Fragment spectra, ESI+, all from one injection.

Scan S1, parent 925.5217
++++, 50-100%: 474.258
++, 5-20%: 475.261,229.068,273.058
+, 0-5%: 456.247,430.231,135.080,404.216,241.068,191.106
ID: No confident match or formula. RT 509 s.

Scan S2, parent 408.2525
++++, 50-100%: 408.251 [precursor]
+++, 20-50%: 100.112 [C6H14N+],95.085 [C7H11+],281.153 [C19H21O2+],81.070 [C6H9+]
++, 5-20%: 168.101 [C9H14NO2+],109.101 [C8H13+],390.239,67.054 [C5H7+],349.252 [C25H33O+ loss of CHNO2]
ID: Formula only (level 4): ion C26H34NO3+; adduct uncertain. RT 390 s.

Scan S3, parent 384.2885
++++, 50-100%: 384.289 [precursor],224.164 [C13H22NO2+]
+++, 20-50%: 182.117 [C10H16NO2+]
++, 5-20%: 170.117 [C9H16NO2+],97.064 [C6H9O+],125.096 [C8H13O+]
+, 0-5%: 193.122 [C12H17O2+],124.112 [C8H14N+],168.101 [C9H14NO2+],225.167
ID: Precursor ion composition C25H38NO2+; no structure assigned. RT 496 s.

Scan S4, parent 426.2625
++++, 50-100%: 214.107 [C10H16NO4+]
+++, 20-50%: 157.101 [C12H13+],170.117 [C9H16NO2+]
++, 5-20%: 354.205 [C22H28NO3+ loss of C4H8O],336.195 [C22H26NO2+ loss of C4H10O2],408.252 [C26H34NO3+ loss of H2O],426.263 [precursor],325.176,69.070 [C5H9+],367.262
ID: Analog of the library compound (CCC(C)c1c(O)c(C(=O)C2C3C(C)CC(C)CC3C=CC2C2(C)OC2C)c(O)n1C); mass difference -4.0313, -H4. Ion C26H36NO4+, neutral C26H35NO4. The link is tentative. RT 416 s.

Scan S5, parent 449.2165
++++, 50-100%: 225.112 [C12H17O4+]
++, 5-20%: 113.059 [C6H9O2+],226.115,95.048,165.091 [C10H13O2+],229.074
+, 0-5%: 207.101 [C12H15O3+],139.075,179.106,408.168
ID: Ion formula C24H33O8+; adduct and structure open. RT 223 s.

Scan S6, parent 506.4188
++++, 50-100%: 161.132 [C12H17+],243.174 [C17H23O+],261.185 [C17H25O2+]
+++, 20-50%: 154.050 [C7H8NO3+],322.237 [C19H32NO3+],225.164 [C17H21+],189.128 [C13H17O+],471.382 [C31H51O3+ loss of H2O + NH3],257.190 [C18H25O+],210.112 [C11H16NO3+]
ID: Tentative composition C31H56NO4+. RT 602 s.

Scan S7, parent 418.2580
++++, 50-100%: 119.085 [C9H11+],205.158 [C14H21O+],186.112 [C9H16NO3+]
+++, 20-50%: 187.148 [C14H19+],233.153 [C15H21O2+],170.117 [C9H16NO2+]
++, 5-20%: 418.255 [precursor],214.107 [C10H16NO4+],133.101 [C10H13+],135.080 [C9H11O+]
ID: Ion formula C24H36NO5+; adduct and structure open. RT 425 s.

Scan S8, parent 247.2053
++++, 50-100%: 189.163 [C14H21+ loss of C3H6O],247.205 [precursor],229.195 [C17H25+ loss of H2O]
+++, 20-50%: 95.085 [C7H11+],109.101 [C8H13+],81.070 [C6H9+],147.116 [C11H15+],173.132 [C13H17+ loss of C4H10O],124.087,159.116 [C12H15+ loss of C5H12O]
ID: Ion formula C17H27O+; adduct and structure open. RT 460 s.

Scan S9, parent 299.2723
++++, 50-100%: 299.272 [precursor]
+++, 20-50%: 95.085 [C7H11+],149.132 [C11H17+],81.070 [C6H9+],109.101 [C8H13+],189.163 [C14H21+],135.117 [C10H15+],203.179 [C15H23+ loss of C7H12],121.101 [C9H13+],107.085 [C8H11+]
ID: Ion formula C22H35+; adduct and structure open. RT 459 s.

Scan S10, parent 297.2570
++++, 50-100%: 297.257 [precursor]
++, 5-20%: 95.085 [C7H11+],81.070 [C6H9+],147.116 [C11H15+],133.101 [C10H13+],109.101 [C8H13+],159.116 [C12H15+],201.163 [C15H21+ loss of C7H12],187.148 [C14H19+],173.132 [C13H17+]
ID: Ion formula C22H33+; adduct and structure open. RT 446 s.

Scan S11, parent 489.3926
++++, 50-100%: 161.132 [C12H17+],243.174 [C17H23O+],261.184 [C17H25O2+]
+++, 20-50%: 471.382 [C31H51O3+ loss of H2O],189.127 [C13H17O+],303.195 [C19H27O3+],257.189 [C18H25O+],285.184,239.179 [C18H23+],105.070 [C8H9+]
ID: Tentative composition C31H53O4+. RT 602 s.

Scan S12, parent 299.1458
++++, 50-100%: 299.146 [precursor]
+++, 20-50%: 139.039 [C7H7O3+]
++, 5-20%: 83.049 [C5H7O+],154.086,74.096,182.117
+, 0-5%: 81.070 [C6H9+],111.044 [C6H7O2+],95.085 [C7H11+],183.065
ID: Ion formula C13H24NaO6+; adduct and structure open. This ion alone may not settle the call. RT 228 s.

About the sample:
Species: Alternaria
Acquired on: Q Exactive
This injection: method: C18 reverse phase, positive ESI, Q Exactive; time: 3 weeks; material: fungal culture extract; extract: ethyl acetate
Dataset: Chemical and Genetic Fungal Diversity
